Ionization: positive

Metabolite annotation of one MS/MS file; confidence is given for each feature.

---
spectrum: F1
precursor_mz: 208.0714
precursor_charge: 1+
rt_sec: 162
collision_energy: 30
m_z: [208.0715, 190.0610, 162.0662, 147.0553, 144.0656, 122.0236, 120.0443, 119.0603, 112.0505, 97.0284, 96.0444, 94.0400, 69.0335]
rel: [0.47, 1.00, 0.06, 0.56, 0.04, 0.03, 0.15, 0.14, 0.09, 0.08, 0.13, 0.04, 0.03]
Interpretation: Likely formula C9H9N3O3 ([M+H]+, ion C9H10N3O3+).
Peaks: m/z 94.0400 C4H4N3+ (loss of C5H6O3); m/z 96.0444 C5H6NO+ (loss of C4H4N2O2); m/z 97.0284 C5H5O2+ (loss of C4H5N3O); m/z 112.0505 C4H6N3O+ (loss of C5H4O2); m/z 119.0603 C7H7N2+ (loss of C2H3NO3); m/z 120.0443 C7H6NO+ (loss of C2H4N2O2); m/z 147.0553 C8H7N2O+ (loss of CH3NO2); m/z 162.0662 C8H8N3O+ (loss of CH2O2); m/z 190.0610 C9H8N3O2+ (loss of H2O); m/z 208.0715 C9H10N3O3+ (precursor)

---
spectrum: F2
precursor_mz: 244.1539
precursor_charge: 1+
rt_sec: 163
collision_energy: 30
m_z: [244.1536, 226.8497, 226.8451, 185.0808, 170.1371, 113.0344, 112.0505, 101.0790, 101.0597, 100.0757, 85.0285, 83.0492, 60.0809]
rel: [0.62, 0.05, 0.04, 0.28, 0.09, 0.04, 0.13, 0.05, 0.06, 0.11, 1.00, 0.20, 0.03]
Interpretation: Level 3: CAR 5:1 | C12H21NO4 | [M+H]+.
Peaks: m/z 83.0492 C5H7O+ (loss of C7H15NO3); m/z 85.0285 C4H5O2+ (loss of C8H17NO2); m/z 100.0757 C5H10NO+ (loss of C7H12O3); m/z 101.0597 C5H9O2+ (loss of C7H13NO2); m/z 185.0808 C9H13O4+ (loss of C3H9N); m/z 244.1536 C12H22NO4+ (precursor)

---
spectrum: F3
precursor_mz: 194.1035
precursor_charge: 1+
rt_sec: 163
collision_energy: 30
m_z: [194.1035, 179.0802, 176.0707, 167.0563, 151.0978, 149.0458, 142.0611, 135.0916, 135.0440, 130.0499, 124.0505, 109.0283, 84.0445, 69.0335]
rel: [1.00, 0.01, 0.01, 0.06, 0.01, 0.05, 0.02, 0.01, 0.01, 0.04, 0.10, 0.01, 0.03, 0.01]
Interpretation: Likely formula C8H11N5O ([M+H]+, ion C8H12N5O+).
Structure candidates for C8H11N5O [M+H]+, most likely first: 2-(dimethylamino)-3-methyl-7H-purin-6-one, CN(C)c1nc(=O)c2[nH]cnc2n1C (0.23); CN(C)c1nc(O)c2c(ncn2C)n1 (0.14); 2-(dimethylamino)-9-methyl-1H-purin-6-one, CN(C)c1nc2c(ncn2C)c(=O)[nH]1 (0.10); something else (0.53)
Peaks: m/z 69.0335 C4H5O+ (loss of C4H7N5); m/z 84.0445 C4H6NO+ (loss of C4H6N4); m/z 124.0505 C5H6N3O+ (loss of C3H6N2); m/z 149.0458 C6H5N4O+ (loss of C2H7N); m/z 151.0978 C7H11N4+ (loss of HNCO); m/z 179.0802 C7H9N5O+•; m/z 194.1035 C8H12N5O+ (precursor)

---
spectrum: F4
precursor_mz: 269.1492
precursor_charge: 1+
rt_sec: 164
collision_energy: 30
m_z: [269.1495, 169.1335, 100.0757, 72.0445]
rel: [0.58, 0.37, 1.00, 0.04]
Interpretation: Ion formula C13H21N2O4+; adduct and structure open.
Structure candidates for C13H20N2O4 [M+H]+, most likely first: CC(=O)NCCCNCC(O)c1ccc(O)c(O)c1 (0.17); something else (0.83)
Peaks: m/z 72.0445 C3H6NO+ (loss of C10H15NO3); m/z 100.0757 C5H10NO+ (loss of C8H11NO3); m/z 169.1335 C9H17N2O+ (loss of C4H4O3); m/z 269.1495 C13H21N2O4+ (precursor)

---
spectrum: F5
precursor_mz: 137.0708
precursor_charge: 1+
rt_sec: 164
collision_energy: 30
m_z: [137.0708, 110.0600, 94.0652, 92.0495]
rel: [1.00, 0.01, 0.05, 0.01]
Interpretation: Ion formula C7H9N2O+; adduct and structure open.
Peaks: m/z 92.0495 C6H6N+ (loss of CH3NO); m/z 94.0652 C6H8N+ (loss of HNCO); m/z 110.0600 C6H8NO+ (loss of HCN); m/z 137.0708 C7H9N2O+ (precursor)

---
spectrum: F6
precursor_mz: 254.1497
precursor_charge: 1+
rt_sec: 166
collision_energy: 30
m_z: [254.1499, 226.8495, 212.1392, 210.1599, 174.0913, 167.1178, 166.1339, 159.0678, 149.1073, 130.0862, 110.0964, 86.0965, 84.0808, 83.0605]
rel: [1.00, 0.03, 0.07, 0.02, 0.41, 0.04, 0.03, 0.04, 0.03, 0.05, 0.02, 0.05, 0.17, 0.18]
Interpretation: Likely formula C12H19N3O3 ([M+H]+, ion C12H20N3O3+).
Peaks: m/z 83.0605 C4H7N2+ (loss of C8H13NO3); m/z 84.0808 C5H10N+ (loss of C7H10N2O3); m/z 86.0965 C5H12N+ (loss of C7H8N2O3); m/z 110.0964 C7H12N+ (loss of C5H8N2O3); m/z 130.0862 C6H12NO2+ (loss of C6H8N2O); m/z 149.1073 C9H13N2+ (loss of C3H7NO3); m/z 159.0678 C10H9NO+•; m/z 166.1339 C9H16N3+ (loss of C3H4O3); m/z 167.1178 C9H15N2O+ (loss of C3H5NO2); m/z 174.0913 C11H12NO+ (loss of CH8N2O2); m/z 210.1599 C11H20N3O+ (loss of CO2); m/z 212.1392 C10H18N3O2+ (loss of C2H2O); m/z 254.1499 C12H20N3O3+ (precursor)

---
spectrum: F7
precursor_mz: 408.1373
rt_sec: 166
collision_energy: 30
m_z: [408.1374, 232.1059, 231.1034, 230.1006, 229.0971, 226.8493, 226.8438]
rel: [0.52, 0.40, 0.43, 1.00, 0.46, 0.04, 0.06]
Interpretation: No annotation.

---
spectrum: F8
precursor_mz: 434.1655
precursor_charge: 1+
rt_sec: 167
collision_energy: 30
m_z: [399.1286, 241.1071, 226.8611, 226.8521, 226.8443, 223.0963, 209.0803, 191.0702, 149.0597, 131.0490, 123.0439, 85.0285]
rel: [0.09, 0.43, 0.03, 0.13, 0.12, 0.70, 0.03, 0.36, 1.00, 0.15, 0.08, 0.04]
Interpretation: Likely formula C18H24O11 ([M+NH4]+, ion C18H28NO11+).
Structure candidates for C18H24O11 [M+NH4]+, most likely first: COC(=O)CCC(O)Cc1ccc(OC2OC(C(=O)O)C(O)C(O)C2O)c(O)c1 (in silico) (0.08); COC(=O)CCC(O)Cc1ccc(O)c(OC2OC(C(=O)O)C(O)C(O)C2O)c1 (in silico) (0.04); COC(=O)CCC(Cc1ccc(O)c(O)c1)OC1OC(C(=O)O)C(O)C(O)C1O (in silico) (0.03); something else (0.85)
Peaks: m/z 123.0439 C7H7O2+; m/z 131.0490 C9H7O+; m/z 149.0597 C9H9O2+; m/z 191.0702 C11H11O3+; m/z 223.0963 C12H15O4+; m/z 241.1071 C12H17O5+ (loss of C6H11NO6); m/z 399.1286 C18H23O10+ (loss of H2O + NH3)

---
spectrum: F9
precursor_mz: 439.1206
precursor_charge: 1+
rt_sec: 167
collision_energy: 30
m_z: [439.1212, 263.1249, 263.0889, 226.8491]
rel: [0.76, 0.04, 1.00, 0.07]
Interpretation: Ion formula C18H24NaO11+; adduct and structure open.
Peaks: m/z 263.0889 C12H16NaO5+ (loss of C6H8O6); m/z 439.1212 C18H24NaO11+ (precursor)

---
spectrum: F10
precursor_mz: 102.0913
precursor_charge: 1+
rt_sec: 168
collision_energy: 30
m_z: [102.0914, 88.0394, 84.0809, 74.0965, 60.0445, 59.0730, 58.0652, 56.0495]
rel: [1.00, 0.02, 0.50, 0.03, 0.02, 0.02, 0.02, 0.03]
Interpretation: Ion formula C5H12NO+; adduct and structure open. May be an in-source fragment.
Peaks: m/z 56.0495 C3H6N+ (loss of C2H6O); m/z 60.0445 C2H6NO+ (loss of C3H6); m/z 74.0965 C4H12N+ (loss of CO); m/z 84.0809 C5H10N+ (loss of H2O); m/z 102.0914 C5H12NO+ (precursor)

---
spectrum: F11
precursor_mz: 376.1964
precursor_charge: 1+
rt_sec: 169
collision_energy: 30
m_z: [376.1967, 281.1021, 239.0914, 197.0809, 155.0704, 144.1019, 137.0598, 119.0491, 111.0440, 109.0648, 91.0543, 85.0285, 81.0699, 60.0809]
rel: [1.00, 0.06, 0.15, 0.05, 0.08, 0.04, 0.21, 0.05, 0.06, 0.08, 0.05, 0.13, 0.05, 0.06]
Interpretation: Ion formula C17H30NO8+; adduct and structure open.
Peaks: m/z 60.0809 C3H10N+; m/z 81.0699 C6H9+; m/z 85.0285 C4H5O2+; m/z 91.0543 C7H7+; m/z 109.0648 C7H9O+; m/z 111.0440 C6H7O2+; m/z 119.0491 C8H7O+; m/z 137.0598 C8H9O2+; m/z 144.1019 C7H14NO2+; m/z 155.0704 C8H11O3+; m/z 197.0809 C10H13O4+ (loss of C7H17NO4); m/z 281.1021 C14H17O6+ (loss of C3H13NO2); m/z 376.1967 C17H30NO8+ (precursor)

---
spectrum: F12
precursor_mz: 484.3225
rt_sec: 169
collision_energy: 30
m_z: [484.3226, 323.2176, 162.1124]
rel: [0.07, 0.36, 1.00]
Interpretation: No confident match or formula.

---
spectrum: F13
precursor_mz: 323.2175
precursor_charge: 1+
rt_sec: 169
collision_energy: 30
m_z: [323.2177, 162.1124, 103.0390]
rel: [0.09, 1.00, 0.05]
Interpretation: Ion formula C14H31N2O6+; adduct and structure open.
Peaks: m/z 103.0390 C4H7O3+; m/z 162.1124 C7H16NO3+ (loss of C7H15NO3); m/z 323.2177 C14H31N2O6+ (precursor)

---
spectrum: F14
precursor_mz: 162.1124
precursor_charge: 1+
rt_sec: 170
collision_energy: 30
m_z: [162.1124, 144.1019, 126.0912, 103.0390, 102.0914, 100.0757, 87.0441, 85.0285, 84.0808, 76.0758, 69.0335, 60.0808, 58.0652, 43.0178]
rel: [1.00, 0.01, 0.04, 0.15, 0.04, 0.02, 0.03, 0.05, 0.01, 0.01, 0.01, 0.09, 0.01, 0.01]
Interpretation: Ion formula C7H16NO3+; adduct and structure open. Possibly an in-source product of F12.
Peaks: m/z 43.0178 C2H3O+ (loss of C5H13NO2); m/z 58.0652 C3H8N+ (loss of C4H8O3); m/z 60.0808 C3H10N+ (loss of C4H6O3); m/z 69.0335 C4H5O+ (loss of C3H11NO2); m/z 76.0758 C3H10NO+ (loss of C4H6O2); m/z 84.0808 C5H10N+ (loss of C2H6O3); m/z 85.0285 C4H5O2+ (loss of C3H11NO); m/z 87.0441 C4H7O2+ (loss of C3H9NO); m/z 100.0757 C5H10NO+ (loss of C2H6O2); m/z 102.0914 C5H12NO+ (loss of C2H4O2); m/z 103.0390 C4H7O3+ (loss of C3H9N); m/z 126.0912 C7H12NO+ (loss of 2 H2O); m/z 144.1019 C7H14NO2+ (loss of H2O); m/z 162.1124 C7H16NO3+ (precursor)

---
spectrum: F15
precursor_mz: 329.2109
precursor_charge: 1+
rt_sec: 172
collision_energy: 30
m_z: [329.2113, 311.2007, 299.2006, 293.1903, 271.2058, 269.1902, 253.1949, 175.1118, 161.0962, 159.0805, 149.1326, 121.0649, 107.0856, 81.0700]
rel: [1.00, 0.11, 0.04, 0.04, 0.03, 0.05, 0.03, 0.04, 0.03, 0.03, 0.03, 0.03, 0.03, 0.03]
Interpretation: Ion formula C21H29O3+; adduct and structure open.
Peaks: m/z 81.0700 C6H9+; m/z 107.0856 C8H11+; m/z 121.0649 C8H9O+; m/z 149.1326 C11H17+ (loss of C10H12O3); m/z 159.0805 C11H11O+ (loss of C10H18O2); m/z 161.0962 C11H13O+ (loss of C10H16O2); m/z 175.1118 C12H15O+ (loss of C9H14O2); m/z 253.1949 C19H25+ (loss of C2H4O3); m/z 269.1902 C19H25O+ (loss of C2H4O2); m/z 271.2058 C19H27O+ (loss of C2H2O2); m/z 293.1903 C21H25O+ (loss of 2 H2O); m/z 299.2006 C20H27O2+ (loss of CH2O); m/z 311.2007 C21H27O2+ (loss of H2O); m/z 329.2113 C21H29O3+ (precursor)

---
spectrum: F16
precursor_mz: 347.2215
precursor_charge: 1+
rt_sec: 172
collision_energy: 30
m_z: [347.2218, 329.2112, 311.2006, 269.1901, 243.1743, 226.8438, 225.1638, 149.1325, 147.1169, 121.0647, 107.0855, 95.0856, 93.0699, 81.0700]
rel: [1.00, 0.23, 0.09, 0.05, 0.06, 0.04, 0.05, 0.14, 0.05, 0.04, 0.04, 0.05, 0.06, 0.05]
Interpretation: Ion formula C21H31O4+; adduct and structure open.
Peaks: m/z 81.0700 C6H9+; m/z 93.0699 C7H9+; m/z 95.0856 C7H11+; m/z 107.0855 C8H11+; m/z 121.0647 C8H9O+; m/z 147.1169 C11H15+; m/z 149.1325 C11H17+ (loss of C10H14O4); m/z 225.1638 C17H21+ (loss of C4H10O4); m/z 243.1743 C17H23O+ (loss of C4H8O3); m/z 269.1901 C19H25O+ (loss of C2H6O3); m/z 311.2006 C21H27O2+ (loss of 2 H2O); m/z 329.2112 C21H29O3+ (loss of H2O); m/z 347.2218 C21H31O4+ (precursor)

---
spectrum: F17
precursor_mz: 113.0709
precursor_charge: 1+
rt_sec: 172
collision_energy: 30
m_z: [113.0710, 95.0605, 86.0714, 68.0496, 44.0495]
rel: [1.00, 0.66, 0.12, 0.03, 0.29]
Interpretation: Likely formula C5H8N2O ([M+H]+, ion C5H9N2O+).
Structure candidates for C5H8N2O [M+H]+, most likely first: (1-Methyl-1H-imidazol-2-yl)methanol, Cn1ccnc1CO (0.12); OCCc1c[nH]cn1 (0.03); something else (0.85)
Peaks: m/z 44.0495 C2H6N+ (loss of C3H3NO); m/z 95.0605 C5H7N2+ (loss of H2O); m/z 113.0710 C5H9N2O+ (precursor)

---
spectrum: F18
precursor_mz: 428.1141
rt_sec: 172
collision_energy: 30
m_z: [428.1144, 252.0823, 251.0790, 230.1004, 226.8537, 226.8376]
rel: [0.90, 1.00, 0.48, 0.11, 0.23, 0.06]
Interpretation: No annotation.

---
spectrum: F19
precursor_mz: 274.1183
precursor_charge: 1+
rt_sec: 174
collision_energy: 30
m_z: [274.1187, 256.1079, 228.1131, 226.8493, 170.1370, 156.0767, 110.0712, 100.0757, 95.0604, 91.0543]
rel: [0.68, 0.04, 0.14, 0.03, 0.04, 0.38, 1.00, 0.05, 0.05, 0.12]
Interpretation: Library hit: O=C(Cc1ccccc1)NC(Cc1cnc[nH]1)C(=O)O; C14H15N3O3; [M+H]+.
Peaks: m/z 91.0543 C7H7+ benzyl/tropylium; m/z 95.0604 C5H7N2+ (loss of C9H9NO3); m/z 110.0712 C5H8N3+ histidine immonium; m/z 156.0767 C6H10N3O2+ from *NC(Cc1cnc[nH]1)C(=O)O; m/z 228.1131 C13H14N3O+ (loss of CH2O2); m/z 256.1079 C14H14N3O2+ (loss of H2O); m/z 274.1187 C14H16N3O3+ (precursor)

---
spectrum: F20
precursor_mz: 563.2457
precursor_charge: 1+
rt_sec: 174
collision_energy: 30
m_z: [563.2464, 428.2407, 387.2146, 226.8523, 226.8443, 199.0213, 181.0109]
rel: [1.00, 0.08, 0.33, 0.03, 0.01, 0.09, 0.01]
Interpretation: Likely formula C27H40O11 ([M+Na]+, ion C27H40NaO11+).
Structure candidates for C27H40O11 [M+Na]+, most likely first: Tetrahydroaldosterone-3-glucuronide, CC12CCC(OC3OC(C(=O)O)C(O)C(O)C3O)CC1CCC1C2C2CC3(C(O)O2)C(C(=O)CO)CCC13 (0.16); CC12CCC(O)CC1CCC1C2C(=O)CC2(C)C1CCC2(O)C(=O)COC1OC(C(=O)O)C(O)C(O)C1O (0.12); something else (0.72)
Peaks: m/z 199.0213 C6H8NaO6+; m/z 387.2146 C21H32NaO5+ (loss of C6H8O6); m/z 428.2407 C22H36O8+•; m/z 563.2464 C27H40NaO11+ (precursor)
